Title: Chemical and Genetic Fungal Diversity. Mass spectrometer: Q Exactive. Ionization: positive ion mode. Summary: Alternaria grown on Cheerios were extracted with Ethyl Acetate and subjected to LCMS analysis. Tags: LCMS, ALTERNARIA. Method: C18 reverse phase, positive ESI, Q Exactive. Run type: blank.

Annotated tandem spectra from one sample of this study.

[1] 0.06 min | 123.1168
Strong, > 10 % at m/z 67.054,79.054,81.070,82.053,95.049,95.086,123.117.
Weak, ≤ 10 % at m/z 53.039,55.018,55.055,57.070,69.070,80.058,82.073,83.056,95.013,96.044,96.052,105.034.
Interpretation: Peaks explained: 95.086 C7H11+, 81.070 C6H9+, 79.054 C6H7+, 67.054 C5H7+. The ion is C9H15+.

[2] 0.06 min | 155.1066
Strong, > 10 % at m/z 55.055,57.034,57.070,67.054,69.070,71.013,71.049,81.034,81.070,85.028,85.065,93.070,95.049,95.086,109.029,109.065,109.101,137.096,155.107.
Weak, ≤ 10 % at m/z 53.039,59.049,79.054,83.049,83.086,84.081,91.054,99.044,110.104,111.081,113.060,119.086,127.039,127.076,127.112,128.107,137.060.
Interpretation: Main product ions: 109.101 C8H13+, 95.086 C7H11+, 81.070 C6H9+, 67.054 C5H7+. Ion C9H15O2+, likely [M+H]+ of C9H14O2; structure open.

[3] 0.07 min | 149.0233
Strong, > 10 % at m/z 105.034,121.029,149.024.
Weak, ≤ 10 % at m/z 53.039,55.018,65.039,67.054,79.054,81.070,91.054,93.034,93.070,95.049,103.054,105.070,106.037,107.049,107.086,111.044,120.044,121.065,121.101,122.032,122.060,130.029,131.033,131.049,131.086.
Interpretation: Peaks explained: 121.029 C7H5O2+, 105.034 C7H5O+, 93.034 C6H5O+, 65.039 C5H5+. The ion is C8H5O3+.

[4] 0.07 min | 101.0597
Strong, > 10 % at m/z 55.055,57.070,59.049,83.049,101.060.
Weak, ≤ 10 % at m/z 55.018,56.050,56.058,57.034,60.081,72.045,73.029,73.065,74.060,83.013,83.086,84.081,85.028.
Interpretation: Peaks explained: 83.049 C5H7O+, 59.049 C3H7O+, 57.070 C4H9+, 55.055 C4H7+. Ion C5H9O2+, likely [M+H]+ of C5H8O2; structure open. Likely class: Lactones.
Structure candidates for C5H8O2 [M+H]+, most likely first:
  5-valerolactone, O=C1CCCCO1 (0.38)
  pent-2-enoic acid, CCC=CC(=O)O (0.09)
  4-ethyloxetan-2-one, CCC1CC(=O)O1 (0.05)
  none of these (0.48)

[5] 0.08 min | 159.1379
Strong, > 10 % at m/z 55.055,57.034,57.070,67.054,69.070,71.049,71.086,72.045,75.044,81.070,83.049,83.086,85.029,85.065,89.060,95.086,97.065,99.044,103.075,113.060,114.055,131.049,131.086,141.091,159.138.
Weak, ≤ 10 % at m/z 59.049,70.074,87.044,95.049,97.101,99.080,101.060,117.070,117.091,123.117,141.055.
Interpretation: Main product ions: 103.075 C5H11O2+, 57.070 C4H9+. Ion C9H19O2+, likely [M+H]+ of C9H18O2; structure open.
Structure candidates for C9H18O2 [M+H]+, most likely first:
  Perlargonic acid, CCCCCCCCC(=O)O (0.11)
  7-methyloctanoic acid, CC(C)CCCCCC(=O)O (0.09)
  4-Methyl-octanoic Acid, CCCCC(C)CCC(=O)O (0.04)
  none of these (0.76)

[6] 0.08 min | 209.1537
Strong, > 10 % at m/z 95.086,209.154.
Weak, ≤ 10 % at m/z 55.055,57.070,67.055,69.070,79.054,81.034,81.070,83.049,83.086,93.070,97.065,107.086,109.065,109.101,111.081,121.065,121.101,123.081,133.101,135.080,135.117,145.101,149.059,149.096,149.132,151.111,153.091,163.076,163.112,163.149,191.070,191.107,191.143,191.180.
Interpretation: Fragment formulas: 121.101 C9H13+, 107.086 C8H11+, 95.086 C7H11+. The ion is C13H21O2+.

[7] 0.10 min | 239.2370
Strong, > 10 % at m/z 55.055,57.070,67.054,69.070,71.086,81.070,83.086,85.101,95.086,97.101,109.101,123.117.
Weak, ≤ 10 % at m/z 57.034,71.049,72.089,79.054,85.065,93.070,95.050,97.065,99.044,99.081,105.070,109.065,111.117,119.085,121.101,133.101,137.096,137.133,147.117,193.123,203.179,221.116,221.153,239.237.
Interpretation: Fragment formulas: 109.101 C8H13+, 95.086 C7H11+, 85.101 C6H13+, 81.070 C6H9+, 71.086 C5H11+, 57.070 C4H9+. The ion is C16H31O+. Likely class: Fatty Acyls.

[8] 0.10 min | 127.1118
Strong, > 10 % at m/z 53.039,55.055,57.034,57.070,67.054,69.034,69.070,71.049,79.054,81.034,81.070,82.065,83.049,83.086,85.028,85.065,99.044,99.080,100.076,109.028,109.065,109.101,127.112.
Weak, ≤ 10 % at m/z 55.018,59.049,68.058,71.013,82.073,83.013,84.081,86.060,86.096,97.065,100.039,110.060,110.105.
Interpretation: Fragments: 109.101 C8H13+, 81.070 C6H9+, 67.054 C5H7+. Ion C8H15O+, likely [M+H]+ of C8H14O; structure open.

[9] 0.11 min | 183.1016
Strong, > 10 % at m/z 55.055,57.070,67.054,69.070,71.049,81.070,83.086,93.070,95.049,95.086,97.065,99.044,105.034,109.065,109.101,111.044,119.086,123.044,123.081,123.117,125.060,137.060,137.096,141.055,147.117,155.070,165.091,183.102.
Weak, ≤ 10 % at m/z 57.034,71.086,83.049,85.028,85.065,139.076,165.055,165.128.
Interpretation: Main product ions: 165.091 C10H13O2+, 123.044 C7H7O2+, 95.086 C7H11+, 81.070 C6H9+. The ion is C10H15O3+.

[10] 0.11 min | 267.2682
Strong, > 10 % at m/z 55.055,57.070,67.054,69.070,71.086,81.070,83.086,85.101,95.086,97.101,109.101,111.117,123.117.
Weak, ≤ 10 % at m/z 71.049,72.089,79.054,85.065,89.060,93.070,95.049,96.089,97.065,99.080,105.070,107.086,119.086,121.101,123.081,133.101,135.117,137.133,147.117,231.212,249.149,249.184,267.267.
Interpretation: Fragments: 109.101 C8H13+, 95.086 C7H11+, 85.101 C6H13+, 81.070 C6H9+, 71.086 C5H11+, 57.070 C4H9+. The ion is C18H35O+.
Structure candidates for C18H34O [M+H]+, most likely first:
  octadec-1-yn-3-ol, C#CC(O)CCCCCCCCCCCCCCC (0.05)
  octadec-1-en-5-one, C=CCCC(=O)CCCCCCCCCCCCC (0.05)
  octadec-17-en-6-one, C=CCCCCCCCCCCC(=O)CCCCC (0.04)
  none of these (0.86)

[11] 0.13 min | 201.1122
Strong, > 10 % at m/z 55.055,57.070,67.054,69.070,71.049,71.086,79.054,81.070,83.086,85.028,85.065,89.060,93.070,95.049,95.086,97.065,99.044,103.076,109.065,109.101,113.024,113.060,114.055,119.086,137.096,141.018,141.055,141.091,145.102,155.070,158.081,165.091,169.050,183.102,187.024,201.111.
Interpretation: Peaks explained: 183.102 C10H15O3+, 95.086 C7H11+, 81.070 C6H9+, 57.070 C4H9+. Ion C10H17O4+, likely [M+H]+ of C10H16O4; structure open.

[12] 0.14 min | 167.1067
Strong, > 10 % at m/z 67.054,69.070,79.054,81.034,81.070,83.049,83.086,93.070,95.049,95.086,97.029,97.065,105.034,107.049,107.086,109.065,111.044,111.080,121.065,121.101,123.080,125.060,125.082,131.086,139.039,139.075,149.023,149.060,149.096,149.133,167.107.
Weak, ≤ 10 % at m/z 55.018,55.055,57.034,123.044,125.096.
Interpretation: Main product ions: 107.086 C8H11+, 93.070 C7H9+. The ion is C10H15O2+.

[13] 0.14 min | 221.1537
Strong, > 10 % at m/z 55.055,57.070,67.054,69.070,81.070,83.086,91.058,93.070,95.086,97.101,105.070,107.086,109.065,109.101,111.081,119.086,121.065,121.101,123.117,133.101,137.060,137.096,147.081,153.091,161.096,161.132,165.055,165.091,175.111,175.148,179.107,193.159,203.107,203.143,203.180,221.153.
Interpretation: Peaks explained: 95.086 C7H11+, 81.070 C6H9+, 57.070 C4H9+. The ion is C14H21O2+.

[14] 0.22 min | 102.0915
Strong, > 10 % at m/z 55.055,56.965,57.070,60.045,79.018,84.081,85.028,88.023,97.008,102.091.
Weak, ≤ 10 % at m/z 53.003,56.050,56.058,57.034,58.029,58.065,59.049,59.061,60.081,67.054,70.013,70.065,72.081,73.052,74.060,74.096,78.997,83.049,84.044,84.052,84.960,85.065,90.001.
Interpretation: Main product ions: 60.045 C2H6NO+, 57.070 C4H9+. The ion is C5H12NO+.

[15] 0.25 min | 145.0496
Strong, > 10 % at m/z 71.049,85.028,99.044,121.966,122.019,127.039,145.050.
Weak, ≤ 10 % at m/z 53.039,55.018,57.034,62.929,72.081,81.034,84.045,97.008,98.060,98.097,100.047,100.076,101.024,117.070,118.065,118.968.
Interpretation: Peaks explained: 127.039 C6H7O3+, 99.044 C5H7O2+, 71.049 C4H7O+. The ion is C6H9O4+.

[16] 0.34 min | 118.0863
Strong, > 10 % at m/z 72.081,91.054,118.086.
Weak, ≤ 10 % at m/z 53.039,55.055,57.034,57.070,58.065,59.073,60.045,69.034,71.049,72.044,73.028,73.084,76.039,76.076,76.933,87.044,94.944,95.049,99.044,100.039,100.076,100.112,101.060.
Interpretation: Assigned ions: 72.081 C4H10N+, 58.065 C3H8N+. The ion is C5H12NO2+.

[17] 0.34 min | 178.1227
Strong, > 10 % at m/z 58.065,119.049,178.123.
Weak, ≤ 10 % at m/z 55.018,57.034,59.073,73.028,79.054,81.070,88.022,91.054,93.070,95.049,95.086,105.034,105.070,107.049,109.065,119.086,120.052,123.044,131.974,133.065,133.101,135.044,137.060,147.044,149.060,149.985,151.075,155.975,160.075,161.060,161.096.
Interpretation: Assigned ions: 119.049 C8H7O+, 91.054 C7H7+, 58.065 C3H8N+. The ion is C11H16NO+.
Structure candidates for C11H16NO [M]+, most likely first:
  (2-formylphenyl)methyl-trimethylazanium, C[N+](C)(C)Cc1ccccc1C=O (0.13)
  trimethyl(phenacyl)azanium, C[N+](C)(C)CC(=O)c1ccccc1 (0.04)
  (3-formylphenyl)methyl-trimethylazanium, C[N+](C)(C)Cc1cccc(C=O)c1 (0.03)
  none of these (0.80)

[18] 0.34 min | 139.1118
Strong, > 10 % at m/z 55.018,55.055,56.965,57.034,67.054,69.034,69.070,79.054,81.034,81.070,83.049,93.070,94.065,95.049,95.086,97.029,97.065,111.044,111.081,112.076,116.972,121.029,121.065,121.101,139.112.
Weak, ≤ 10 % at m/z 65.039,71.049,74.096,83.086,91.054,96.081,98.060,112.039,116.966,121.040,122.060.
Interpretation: Peaks explained: 97.065 C6H9O+, 83.049 C5H7O+. The ion is C9H15O+.
